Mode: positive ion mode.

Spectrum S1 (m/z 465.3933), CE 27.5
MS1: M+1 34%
57.0704 = 999 = C4H9+; 67.0546 = 217 = C5H7+; 69.0702 = 264 = C5H9+; 71.0857 = 155 = C5H11+; 79.0547 = 81 = C6H7+; 81.0702 = 335 = C6H9+; 83.0857 = 334 = C6H11+; 85.1016 = 108 = C6H13+; 91.9509 = 292; 92.1092 = 58; 93.0702 = 76 = C7H9+; 95.0858 = 589 = C7H11+; 97.1018 = 227 = C7H13+; 107.0862 = 95 = C8H11+; 109.1016 = 425 = C8H13+; 111.1177 = 80 = C8H15+; 121.1019 = 216 = C9H13+; 123.1174 = 92 = C9H15+; 127.1121 = 782 = C8H15O+; 135.1172 = 108 = C10H15+; 149.1329 = 143 = C11H17+; 183.1774 = 76; 252.9757 = 64; 445.0991 = 67; 451.1244 = 70; 465.3955 = 391 = C29H53O4+ (precursor).
Interpretation: Likely formula C29H54O5 ([M+H-H2O]+, ion C29H53O4+). Confidence 0.95. Observed at 993 s.

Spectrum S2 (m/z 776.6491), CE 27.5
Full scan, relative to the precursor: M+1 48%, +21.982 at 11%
62.0036 = 14; 86.0968 = 35; 91.9515 = 65; 184.0739 = 999 = C5H15NO4P+; 260.0678 = 18; 321.6668 = 19; 342.9722 = 21; 649.5156 = 17.
Interpretation: ether phosphatidylcholine; PC O-36:0; C44H90NO7P; [M+H]+. Only the total of carbons and double bonds is known. Observed at 976 s.

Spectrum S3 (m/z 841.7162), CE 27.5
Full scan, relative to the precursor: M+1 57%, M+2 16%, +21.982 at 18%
69.0960 = 15; 86.0969 = 42 = C5H12N+; 91.9539 = 53; 104.1069 = 19; 125.0006 = 16; 144.1708 = 14; 184.0740 = 999 = C5H15NO4P+; 195.9226 = 18; 295.8283 = 17; 307.8499 = 16; 484.9894 = 18; 563.1959 = 16.
Interpretation: Fragments are those of a sphingomyelin. Mass fits SM 44:2;O2, C49H97N2O6P, as [M+H]+. Observed at 993 s.

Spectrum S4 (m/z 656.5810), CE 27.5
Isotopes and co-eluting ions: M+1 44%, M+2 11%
57.0704 = 132 = C4H9+; 67.0545 = 26; 71.0858 = 111 = C5H11+; 81.0702 = 55 = C6H9+; 83.0858 = 82 = C6H11+; 85.1014 = 94 = C6H13+; 91.9515 = 15; 95.0858 = 191 = C7H11+; 97.1017 = 32; 109.1016 = 168 = C8H13+; 123.1172 = 38; 165.1645 = 24; 183.1750 = 325 = C12H23O+; 257.2127 = 14; 439.3795 = 999 = C27H51O4+.
Interpretation: [M+NH4]+ of TG 36:0, C39H74O6 (rule-based lipid annotation). Sum composition; the individual chains are not resolved. Observed at 976 s.

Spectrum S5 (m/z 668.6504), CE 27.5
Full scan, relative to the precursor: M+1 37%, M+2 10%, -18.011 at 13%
57.0706 = 92 = C4H9+; 59.0034 = 71; 59.0749 = 66; 60.0449 = 999 = C2H6NO+; 65.9231 = 71; 66.8988 = 80; 71.0858 = 79 = C5H11+; 91.9539 = 258; 95.0862 = 132 = C7H11+; 102.8608 = 89; 116.0017 = 71; 147.9297 = 80; 162.8951 = 75; 211.8573 = 88; 229.1915 = 109; 264.2694 = 588 = C18H34N+; 265.2532 = 144 = C18H33O+; 282.2805 = 711 = C18H36NO+; 300.2913 = 614 = C18H38NO2+; 318.3024 = 270 = C18H40NO3+; 329.1218 = 85; 368.3912 = 229 = C24H50NO+; 401.0603 = 100; 413.3555 = 86; 632.6324 = 167 = C42H82NO2+ loss of 2 H2O; 650.6457 = 796 = C42H84NO3+ loss of H2O.
Interpretation: Likely formula C42H85NO4 ([M+H]+, ion C42H86NO4+). Likely class: Sphingolipids. Confidence 0.97. Observed at 978 s.

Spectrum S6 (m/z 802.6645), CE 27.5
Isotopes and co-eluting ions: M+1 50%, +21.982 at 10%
86.0966 = 30; 104.1074 = 11; 125.0002 = 10; 184.0740 = 999 = C5H15NO4P+; 185.0773 = 21.
Interpretation: [M+H]+ of PC O-38:1, C46H92NO7P (rule-based lipid annotation). Observed at 991 s.

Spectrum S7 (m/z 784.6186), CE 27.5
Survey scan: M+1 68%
57.0339 = 51 = C3H5O+; 57.0704 = 222 = C4H9+; 58.9576 = 27; 71.0858 = 237 = C5H11+; 85.1015 = 119 = C6H13+; 86.0969 = 33; 91.9494 = 89; 91.9547 = 49; 95.0857 = 34; 119.9066 = 31; 151.0232 = 39; 171.1856 = 35; 184.0739 = 999 = C5H15NO4P+; 185.0789 = 40; 643.6008 = 60 = C43H79O3+ loss of C2H8NO4P; 684.8752 = 39; 760.0145 = 42.
Interpretation: Precursor ion composition C45H87NO7P+; no structure assigned. Observed at 978 s.

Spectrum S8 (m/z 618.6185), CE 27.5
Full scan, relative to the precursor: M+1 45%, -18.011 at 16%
71.0858 = 10; 81.0704 = 10; 82.0653 = 10; 91.9477 = 15; 91.9539 = 26; 95.0856 = 11; 121.1017 = 13; 252.2694 = 102 = C17H34N+; 264.2694 = 999 = C18H34N+; 264.2987 = 18; 282.2801 = 138 = C18H36NO+; 354.3741 = 17.
Interpretation: [M+H-H2O]+ of Cer 18:1;O2/23:0, C41H81NO3 (rule-based lipid annotation). Observed at 973 s.

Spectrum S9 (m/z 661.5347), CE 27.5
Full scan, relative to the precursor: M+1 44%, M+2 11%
57.0703 = 77 = C4H9+; 67.0546 = 13; 71.0827 = 12; 71.0857 = 70 = C5H11+; 80.0576 = 13; 81.0703 = 40 = C6H9+; 83.0859 = 41 = C6H11+; 85.1014 = 76 = C6H13+; 91.9505 = 27; 95.0859 = 127 = C7H11+; 97.1015 = 29 = C7H13+; 99.1176 = 15; 109.1015 = 108 = C8H13+; 123.1177 = 35 = C9H15+; 165.1644 = 20; 183.1748 = 219 = C12H23O+; 306.0663 = 14; 438.9368 = 15; 439.3792 = 712; 461.3612 = 477 = C27H50NaO4+; 624.3656 = 15; 661.5402 = 999 = C39H74NaO6+ (precursor).
Interpretation: Tentative composition C39H74NaO6+. Observed at 978 s.

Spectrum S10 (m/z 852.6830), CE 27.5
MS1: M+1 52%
86.0967 = 35; 91.9492 = 28; 124.9997 = 10; 184.0740 = 999 = C5H15NO4P+; 823.0903 = 10.
Interpretation: ether phosphatidylcholine; PC O-42:4; C50H94NO7P; [M+H]+. Observed at 991 s.

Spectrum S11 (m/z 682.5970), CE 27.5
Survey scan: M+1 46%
55.0547 = 38; 57.0704 = 404 = C4H9+; 67.0546 = 111 = C5H7+; 69.0703 = 103 = C5H9+; 71.0858 = 233 = C5H11+; 81.0701 = 252 = C6H9+; 83.0858 = 200 = C6H11+; 85.1014 = 203 = C6H13+; 91.9535 = 30; 93.0703 = 45 = C7H9+; 95.0859 = 439 = C7H11+; 97.1014 = 150 = C7H13+; 107.0860 = 33; 109.1016 = 357 = C8H13+; 111.1174 = 49 = C8H15+; 121.1016 = 97 = C9H13+; 123.1172 = 91 = C9H15+; 127.1121 = 307 = C8H15O+; 135.1170 = 83 = C10H15+; 137.1335 = 44 = C10H17+; 149.1333 = 45 = C11H17+; 155.1435 = 173 = C10H19O+; 165.1645 = 57 = C12H21+; 183.1749 = 362 = C12H23O+; 191.1812 = 28; 209.1908 = 51 = C14H25O+; 247.2421 = 28; 257.2130 = 24; 265.2531 = 77 = C18H33O+; 383.3168 = 700 = C23H43O4+; 411.3482 = 231 = C25H47O4+; 437.3611 = 65 = C27H49O4+; 439.3795 = 316 = C27H51O4+; 465.3952 = 999 = C29H53O4+; 493.4267 = 362 = C31H57O4+ loss of C10H23NO2; 521.4584 = 363 = C33H61O4+ loss of C8H19NO2.
Interpretation: triacylglycerol; TG 38:1; C41H76O6; [M+NH4]+. Observed at 990 s.

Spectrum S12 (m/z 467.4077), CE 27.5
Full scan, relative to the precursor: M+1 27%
51.9341 = 29; 55.0549 = 61 = C4H7+; 57.0704 = 999 = C4H9+; 67.0545 = 238 = C5H7+; 67.9912 = 19; 69.0702 = 165 = C5H9+; 71.0858 = 868 = C5H11+; 81.0702 = 360 = C6H9+; 83.0858 = 279 = C6H11+; 85.0650 = 40; 85.1014 = 596 = C6H13+; 91.9531 = 72; 95.0858 = 873 = C7H11+; 97.1015 = 210 = C7H13+; 99.1172 = 32; 109.1016 = 676 = C8H13+; 111.1173 = 98 = C8H15+; 123.1173 = 216 = C9H15+; 137.1329 = 80 = C10H17+; 165.1650 = 54 = C12H21+; 183.1750 = 352 = C12H23O+; 190.8506 = 25; 211.2060 = 259 = C14H27O+; 242.1315 = 22; 467.4106 = 652 = C29H55O4+ (precursor).
Interpretation: Tentative composition C29H55O4+. Observed at 978 s.

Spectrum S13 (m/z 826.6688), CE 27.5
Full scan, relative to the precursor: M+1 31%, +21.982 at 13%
86.0969 = 42 = C5H12N+; 91.9523 = 88; 99.0442 = 27; 126.0399 = 25; 184.0740 = 999 = C5H15NO4P+; 211.2631 = 27; 224.7893 = 26; 264.8024 = 25; 466.2399 = 28; 643.6069 = 41 = C43H79O3+ loss of C5H14NO4P.
Interpretation: Level 3: PC O-40:3 | C48H92NO7P | [M+H]+. Observed at 973 s.

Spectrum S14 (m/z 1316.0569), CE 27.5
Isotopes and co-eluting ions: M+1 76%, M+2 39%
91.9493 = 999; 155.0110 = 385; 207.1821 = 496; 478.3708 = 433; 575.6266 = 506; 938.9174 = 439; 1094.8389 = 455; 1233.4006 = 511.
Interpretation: Unknown. Observed at 987 s.

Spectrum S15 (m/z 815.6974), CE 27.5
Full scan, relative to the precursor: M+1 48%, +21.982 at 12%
86.0967 = 38; 91.9492 = 14; 91.9546 = 14; 125.0004 = 13; 184.0739 = 999 = C5H15NO4P+; 185.0773 = 13.
Interpretation: SM 42:1;O2, C47H95N2O6P, [M+H]+; sphingomyelin by its class-specific fragments. Sum composition; the individual chains are not resolved. Observed at 984 s.

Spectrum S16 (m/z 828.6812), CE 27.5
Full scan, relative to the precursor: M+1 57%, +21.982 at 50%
86.0968 = 32; 91.9500 = 36; 124.9997 = 11; 184.0739 = 999 = C5H15NO4P+; 185.0774 = 25; 579.5939 = 10.
Interpretation: Level 3: PC O-40:2 | C48H94NO7P | [M+H]+. Only the total of carbons and double bonds is known. Observed at 975 s.

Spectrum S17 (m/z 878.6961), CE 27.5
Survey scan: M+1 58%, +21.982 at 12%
86.0968 = 37; 91.9495 = 28; 91.9548 = 14; 125.0010 = 17; 173.9059 = 11; 184.0739 = 999 = C5H15NO4P+; 185.0777 = 14; 820.6653 = 29.
Interpretation: [M+H]+ of PC O-44:5, C52H96NO7P (rule-based lipid annotation). Observed at 976 s.

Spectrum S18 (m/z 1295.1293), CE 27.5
91.9476 = 130; 91.9538 = 274; 95.0857 = 134 = C7H11+; 109.1015 = 70 = C8H13+; 155.1442 = 61 = C10H19O+; 163.9032 = 50; 183.1755 = 111 = C12H23O+; 214.9402 = 55; 365.4291 = 57; 411.3463 = 151 = C25H47O4+; 439.3787 = 999 = C27H51O4+; 467.4091 = 218 = C29H55O4+; 656.5963 = 76; 697.8641 = 64.
Interpretation: Tentative composition C78H152NO12+. Observed at 987 s.

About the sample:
Instrument: Thermo Q Exactive Orbitrap
Run type: pooled QC
Sample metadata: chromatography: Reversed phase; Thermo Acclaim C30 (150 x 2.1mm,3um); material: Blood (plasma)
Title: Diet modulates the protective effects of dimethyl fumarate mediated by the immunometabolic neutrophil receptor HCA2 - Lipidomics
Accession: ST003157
